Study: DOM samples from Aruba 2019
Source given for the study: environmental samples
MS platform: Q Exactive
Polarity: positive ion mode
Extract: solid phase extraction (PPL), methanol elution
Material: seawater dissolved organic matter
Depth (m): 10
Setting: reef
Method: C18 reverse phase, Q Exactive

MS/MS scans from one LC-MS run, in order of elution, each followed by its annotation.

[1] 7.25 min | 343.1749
strong (>30%): 111.0443 [C6H7O2+] 215.1278 [C11H19O4+]
medium (5-30%): 83.0497 [C5H7O+] 101.0601 [C5H9O2+] 129.0547 [C6H9O3+] 147.0651 [C6H11O4+]
weak (<5%): 197.1171
ID: Ion formula C17H27O7+; adduct and structure open. (p = 0.96)

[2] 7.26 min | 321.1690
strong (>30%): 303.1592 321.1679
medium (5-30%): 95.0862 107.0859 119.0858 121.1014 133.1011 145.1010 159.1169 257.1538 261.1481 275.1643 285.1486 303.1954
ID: No annotation.

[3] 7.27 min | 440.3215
strong (>30%): 115.0756 [C6H11O2+] 117.0912 [C6H13O2+]
medium (5-30%): 97.0652 [C6H9O+] 173.1174 [C9H17O3+] 175.1329 [C9H19O3+] 231.1585 [C12H23O4+] 233.1743 [C12H25O4+] 359.1854 405.1895
weak (<5%): 99.0810 101.0967 [C6H13O+] 341.1750 387.1763 399.1355
ID: Likely formula C21H42O8 ([M+NH4]+, ion C21H46NO8+). Likely class: Organooxygen compounds. (p = 0.96)

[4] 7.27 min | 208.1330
strong (>30%): 135.0440 [C8H7O2+] 208.1331 [C12H18NO2+ precursor]
medium (5-30%): 84.9602 100.0761 [C5H10NO+] 143.9968
weak (<5%): 79.0548 102.9706 120.9809 125.9864
ID: Ion formula C12H18NO2+; adduct and structure open. Likely class: Benzene and substituted derivatives. (p = 1.00)

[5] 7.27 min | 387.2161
strong (>30%): 159.0804 [C11H11O+] 185.0960 [C13H13O+]
medium (5-30%): 197.0963 [C14H13O+] 252.1507 267.1741 [C19H23O+] 387.2171 [C23H31O5+ precursor]
weak (<5%): 131.0859 157.1014 211.1121
ID: Ion formula C23H31O5+; adduct and structure open. (p = 0.99)

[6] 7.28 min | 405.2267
strong (>30%): 185.0960 [C13H13O+] 203.1066 [C13H15O2+] 387.2166 [C23H31O5+]
medium (5-30%): 159.0804 [C11H11O+] 267.1741 [C19H23O+]
weak (<5%): 157.1012 [C12H13+] 161.0958 188.0829 215.1065 215.1278 285.1846 [C19H25O2+]
ID: Ion formula C23H33O6+; adduct and structure open. (p = 1.00)

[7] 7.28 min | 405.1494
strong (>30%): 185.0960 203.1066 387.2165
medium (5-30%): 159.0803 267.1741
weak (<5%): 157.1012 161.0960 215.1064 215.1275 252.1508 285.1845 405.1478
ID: No annotation.

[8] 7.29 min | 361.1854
strong (>30%): 215.1277 [C11H19O4+]
medium (5-30%): 83.0497 [C5H7O+] 101.0601 [C5H9O2+] 111.0444 [C6H7O2+] 129.0547 [C6H9O3+] 147.0651 [C6H11O4+]
weak (<5%): 93.0703 107.0859 119.0856 135.1166 161.0960 179.1064 217.0409 275.2001
ID: Likely formula C17H28O8 ([M+H]+, ion C17H29O8+). Likely class: Carboxylic acids and derivatives. (p = 0.93).
Candidates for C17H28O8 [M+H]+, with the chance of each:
CC(C)(COC(=O)CCCCC(=O)O)COC(=O)CCCCC(=O)O (0.46)
6-[5-(5-carboxypentanoyloxy)pentoxy]-6-oxohexanoic acid, O=C(O)CCCCC(=O)OCCCCCOC(=O)CCCCC(=O)O (0.10)
6-[3-(5-carboxypentanoyloxy)pentoxy]-6-oxohexanoic acid, CCC(CCOC(=O)CCCCC(=O)O)OC(=O)CCCCC(=O)O (0.09)
6-[2-(5-carboxypentanoyloxy)pentoxy]-6-oxohexanoic acid, CCCC(COC(=O)CCCCC(=O)O)OC(=O)CCCCC(=O)O (0.05)
6-[4-(5-carboxypentanoyloxy)pentoxy]-6-oxohexanoic acid, CC(CCCOC(=O)CCCCC(=O)O)OC(=O)CCCCC(=O)O (0.04)
not listed (0.26)

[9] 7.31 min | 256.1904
strong (>30%): 100.1125 [C6H14N+] 238.1800 [C14H24NO2+]
medium (5-30%): 98.0968 [C6H12N+] 105.0339 [C7H5O+] 111.0808 [C7H11O+] 126.0914 [C7H12NO+] 139.0754 [C8H11O2+] 163.0752 210.1851 [C13H24NO+]
weak (<5%): 83.0861
ID: Likely formula C14H25NO3 ([M+H]+, ion C14H26NO3+). (p = 0.94)

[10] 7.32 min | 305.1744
strong (>30%): 287.1641 [C18H23O3+] 305.1737 [C18H25O4+ precursor]
medium (5-30%): 107.0858 [C8H11+] 145.1010 [C11H13+] 159.1170 [C12H15+] 171.1174 [C13H15+] 173.1329 [C13H17+] 199.1118 [C14H15O+] 229.0007 241.1587 [C17H21O+] 245.1532 [C16H21O2+] 259.1686 [C17H23O2+] 263.1639 [C16H23O3+] 269.1541 [C18H21O2+]
ID: Ion formula C18H25O4+; adduct and structure open. (p = 1.00)

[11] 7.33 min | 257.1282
strong (>30%): 228.0888 [C13H12N2O2+•] 229.0981 [C13H13N2O2+] 229.1335 [C14H17N2O+] 239.1837 242.1048 [C14H14N2O2+•] 257.1295 [C15H17N2O2+ precursor]
medium (5-30%): 100.1125 101.1159 200.0941 [C12H12N2O+•] 212.1069 [C14H14NO+] 212.2009 213.0657 [C12H9N2O2+] 240.1019 [C15H14NO2+] 241.0972 [C14H13N2O2+]
ID: Ion formula C15H17N2O2+; adduct and structure open. (p = 1.00)

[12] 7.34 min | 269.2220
strong (>30%): 210.1853 [C13H24NO+]
medium (5-30%): 93.0705 [C7H9+] 95.0860 [C7H11+] 107.0858 [C8H11+] 109.1014 [C8H13+] 121.1013 [C9H13+] 123.0809 [C8H11O+] 135.0807 [C9H11O+] 137.0959 [C9H13O+] 173.1324 [C13H17+] 219.1381 233.1543 251.1633 252.1953 [C15H26NO2+]
ID: Precursor ion composition C15H29N2O2+; no structure assigned.

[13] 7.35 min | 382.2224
strong (>30%): 115.0757 [C6H11O2+] 301.1800 [C19H25O3+] 319.1588 319.1899 [C19H27O4+] 329.1741 [C20H25O4+] 347.1479 347.1855 [C20H27O5+] 365.1625 365.1975
medium (5-30%): 145.1011 [C11H13+] 171.1170 [C13H15+] 255.1748 [C18H23O+] 283.1688 [C19H23O2+] 287.1646 [C18H23O3+]
ID: Likely formula C20H28O6 ([M+NH4]+, ion C20H32NO6+). (p = 0.97)

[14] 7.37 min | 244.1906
strong (>30%): 180.1744 [C12H22N+] 226.1797 [C13H24NO2+]
medium (5-30%): 81.0703 [C6H9+] 83.0860 [C6H11+] 95.0858 [C7H11+] 97.1015 [C7H13+] 107.0857 [C8H11+] 121.1012 [C9H13+] 163.1478 [C12H19+] 173.1323 [C13H17+] 181.1583 [C12H21O+] 198.1849 [C12H24NO+] 208.1692 [C13H22NO+]
weak (<5%): 93.0702 [C7H9+]
ID: Likely formula C13H25NO3 ([M+H]+, ion C13H26NO3+). Likely class: Fatty Acyls. (p = 0.99).
Candidates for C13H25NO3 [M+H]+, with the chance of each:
13-amino-13-oxotridecanoic acid, NC(=O)CCCCCCCCCCCC(=O)O (in silico) (0.21)
not listed (0.79)

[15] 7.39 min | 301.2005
strong (>30%): 101.0601 [C5H9O2+] 111.0443 [C6H7O2+] 129.0547 [C6H9O3+] 301.2007 [C16H29O5+ precursor]
medium (5-30%): 83.0497 [C5H7O+] 147.0652 [C6H11O4+] 179.1067 197.1172 [C11H17O3+] 215.1277 [C11H19O4+]
weak (<5%): 95.0497 133.1013 [C10H13+] 135.0804 151.1116 [C10H15O+] 169.1223
ID: Ion formula C16H29O5+; adduct and structure open. (p = 0.98)

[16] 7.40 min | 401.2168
strong (>30%): 101.0601 [C5H9O2+] 111.0444 [C6H7O2+] 129.0547 [C6H9O3+] 147.0652 [C6H11O4+] 183.1016 [C10H15O3+] 201.1121 [C10H17O4+]
medium (5-30%): 83.0496 [C5H7O+] 255.1593 [C14H23O4+]
weak (<5%): 107.0857 311.1486 329.1595
ID: Ion formula C20H33O8+; adduct and structure open. Likely class: Carboxylic acids and derivatives. (p = 1.00)

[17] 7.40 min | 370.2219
strong (>30%): 335.1850 [C19H27O5+]
medium (5-30%): 95.0496 [C6H7O+] 149.0960 [C10H13O+] 187.1115 [C13H15O+] 205.1224 [C13H17O2+] 215.1064 233.1173 251.1279 [C14H19O4+] 271.1698 [C18H23O2+] 289.1801 [C18H25O3+] 317.1750 [C19H25O4+] 335.1490 353.1592 353.1967 [C19H29O6+]
ID: Likely formula C19H28O6 ([M+NH4]+, ion C19H32NO6+). (p = 0.93)

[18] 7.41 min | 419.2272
strong (>30%): 101.0601 [C5H9O2+] 111.0444 [C6H7O2+] 129.0548 [C6H9O3+] 147.0652 [C6H11O4+] 201.1121 [C10H17O4+]
medium (5-30%): 83.0497 [C5H7O+] 183.1018 [C10H15O3+]
weak (<5%): 203.1066 329.1584
ID: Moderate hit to (AA-BD)2 linear, O=C(O)CCCCC(=O)OCCCCOC(=O)CCCCC(=O)OCCCCO; C20H34O9 as [M+H]+. The formula is firmer than the structure.

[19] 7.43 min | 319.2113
strong (>30%): 101.0601 [C5H9O2+] 111.0443 [C6H7O2+] 129.0547 [C6H9O3+] 147.0651 [C6H11O4+] 215.1277 [C11H19O4+] 301.2008 [C16H29O5+]
medium (5-30%): 83.0497 [C5H7O+] 179.1066 197.1172
weak (<5%): 133.1013 151.1118
ID: Likely formula C16H30O6 ([M+H]+, ion C16H31O6+). Likely class: Fatty Acyls. (p = 1.00).
Candidates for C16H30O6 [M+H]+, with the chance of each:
bis(3-hydroxy-2,2-dimethylpropyl) hexanedioate, CC(C)(CO)COC(=O)CCCCC(=O)OCC(C)(C)CO (0.21)
bis(5-hydroxypentyl) hexanedioate, O=C(CCCCC(=O)OCCCCCO)OCCCCCO (0.05)
not listed (0.74)

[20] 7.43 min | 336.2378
strong (>30%): 101.0601 [C5H9O2+] 111.0444 [C6H7O2+] 129.0547 [C6H9O3+] 147.0652 [C6H11O4+] 215.1278 301.2009 [C16H29O5+]
medium (5-30%): 83.0498 [C5H7O+] 197.1171
weak (<5%): 179.1067 [C11H15O2+] 319.1556
ID: Likely formula C16H30O6 ([M+NH4]+, ion C16H34NO6+). Likely class: Fatty Acyls. (p = 0.99).
Candidates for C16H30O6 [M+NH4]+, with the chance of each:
bis(5-hydroxypentyl) hexanedioate, O=C(CCCCC(=O)OCCCCCO)OCCCCCO (0.09)
bis(3-hydroxy-2,2-dimethylpropyl) hexanedioate, CC(C)(CO)COC(=O)CCCCC(=O)OCC(C)(C)CO (0.07)
bis(4-hydroxy-2-methylbutan-2-yl) hexanedioate, CC(C)(CCO)OC(=O)CCCCC(=O)OC(C)(C)CCO (0.03)
not listed (0.81)

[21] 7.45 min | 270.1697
strong (>30%): 152.1433 [C10H18N+] 207.1378 [C13H19O2+] 224.1643 [C13H22NO2+] 235.1330 [C14H19O3+] 253.1426
medium (5-30%): 95.0860 [C7H11+] 107.0863 [C8H11+] 123.0809 [C8H11O+] 124.0843 161.1326 [C12H17+] 170.1176 [C9H16NO2+] 189.1276 [C13H17O+] 217.1227 [C14H17O2+] 270.1710 [C14H24NO4+ precursor]
ID: Ion formula C14H24NO4+; adduct and structure open. (p = 0.99)

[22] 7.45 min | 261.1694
strong (>30%): 101.0601 [C5H9O2+] 111.0444 [C6H7O2+] 129.0547 [C6H9O3+] 147.0651 [C6H11O4+]
medium (5-30%): 83.0496 [C5H7O+] 119.0859 [C9H11+] 123.0808 [C8H11O+] 171.1018 [C9H15O3+] 189.1121 [C9H17O4+] 201.1281 215.1068 215.1436 243.1015 243.1379
ID: Likely formula C13H24O5 ([M+H]+, ion C13H25O5+). (p = 0.99)

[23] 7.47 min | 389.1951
strong (>30%): 187.0753 [C12H11O2+]
medium (5-30%): 81.0704 [C6H9+] 199.0753 [C13H11O2+] 269.1535 [C18H21O2+] 389.1936 [C22H29O6+ precursor]
weak (<5%): 189.0914 227.1426 371.1845
ID: Ion formula C22H29O6+; adduct and structure open. (p = 1.00)

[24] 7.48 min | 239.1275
strong (>30%): 105.0339 [C7H5O+] 163.0753 [C10H11O2+]
medium (5-30%): 95.0496 [C6H7O+] 95.0860 [C7H11+] 149.0598 [C9H9O2+] 221.1535
weak (<5%): 81.0705 91.0549 107.0859 109.1017 121.1013 123.0806 133.1013 179.1065
ID: Likely formula C13H18O4 ([M+H]+, ion C13H19O4+). Likely class: Benzene and substituted derivatives. (p = 0.96)

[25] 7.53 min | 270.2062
strong (>30%): 152.1070 [C9H14NO+] 170.1176 [C9H16NO2+] 252.1958 [C15H26NO2+]
medium (5-30%): 83.0861 [C6H11+] 100.1125 [C6H14N+] 107.0860 [C8H11+] 124.1123 [C8H14N+] 270.2036 [C15H28NO3+ precursor]
weak (<5%): 79.0548 98.0970 125.0962 153.0909 224.2012 253.1435
ID: Likely formula C15H27NO3 ([M+H]+, ion C15H28NO3+). (p = 0.98)

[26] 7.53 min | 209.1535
strong (>30%): 149.1325 [C11H17+] 191.1430 [C13H19O+]
medium (5-30%): 81.0705 [C6H9+] 84.9603 93.0704 [C7H9+] 95.0860 [C7H11+] 107.0859 [C8H11+] 121.1015 [C9H13+] 133.1013 [C10H13+] 147.1169 [C11H15+] 151.1118 [C10H15O+] 163.0575 173.1325 [C13H17+] 209.1529 [C13H21O2+ precursor]
ID: Ion formula C13H21O2+; adduct and structure open. (p = 1.00)

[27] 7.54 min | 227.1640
strong (>30%): 95.0860 [C7H11+] 149.1325 [C11H17+] 191.1430 [C13H19O+] 209.1534 [C13H21O2+]
medium (5-30%): 81.0705 [C6H9+] 93.0703 [C7H9+] 99.0445 [C5H7O2+] 107.0859 [C8H11+] 121.1013 [C9H13+] 133.1012 [C10H13+] 147.1168 [C11H15+] 151.1117 [C10H15O+] 163.1480 [C12H19+] 173.1324 [C13H17+]
ID: Ion formula C13H23O3+; adduct and structure open. (p = 1.00)

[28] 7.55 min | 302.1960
strong (>30%): 97.0652 [C6H9O+] 99.0445 [C5H7O2+] 101.0602 [C5H9O2+] 127.0754 [C7H11O2+] 167.1066 [C10H15O2+]
medium (5-30%): 95.0860 [C7H11+] 99.0809 [C6H11O+] 107.0858 [C8H11+] 109.0650 [C7H9O+] 113.0599 [C6H9O2+] 123.0805 [C8H11O+] 125.0964 [C8H13O+] 157.0863 [C8H13O3+] 285.1712
ID: Ion formula C15H28NO5+; adduct and structure open. (p = 0.98)

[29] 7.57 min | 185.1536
strong (>30%): 84.9603 93.0704 [C7H9+] 107.0859 [C8H11+] 109.1015 [C8H13+] 149.1325 [C11H17+] 185.1535 [C11H21O2+ precursor]
medium (5-30%): 79.0549 [C6H7+] 81.0705 [C6H9+] 83.0862 [C6H11+] 85.0653 [C5H9O+] 95.0860 [C7H11+] 102.9706 121.1014 [C9H13+] 123.1170 [C9H15+]
ID: Likely formula C11H20O2 ([M+H]+, ion C11H21O2+). (p = 0.91)

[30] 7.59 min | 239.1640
strong (>30%): 105.0339 [C7H5O+] 135.1169 [C10H15+] 163.1117 [C11H15O+] 239.1638 [C14H23O3+ precursor]
medium (5-30%): 93.0704 [C7H9+] 95.0860 [C7H11+] 107.0859 [C8H11+] 109.0652 [C7H9O+] 121.1014 [C9H13+] 123.0807 [C8H11O+] 145.1013 [C11H13+] 153.1273 [C10H17O+] 163.0753 221.1537 [C14H21O2+]
ID: Likely formula C14H22O3 ([M+H]+, ion C14H23O3+). (p = 0.79)
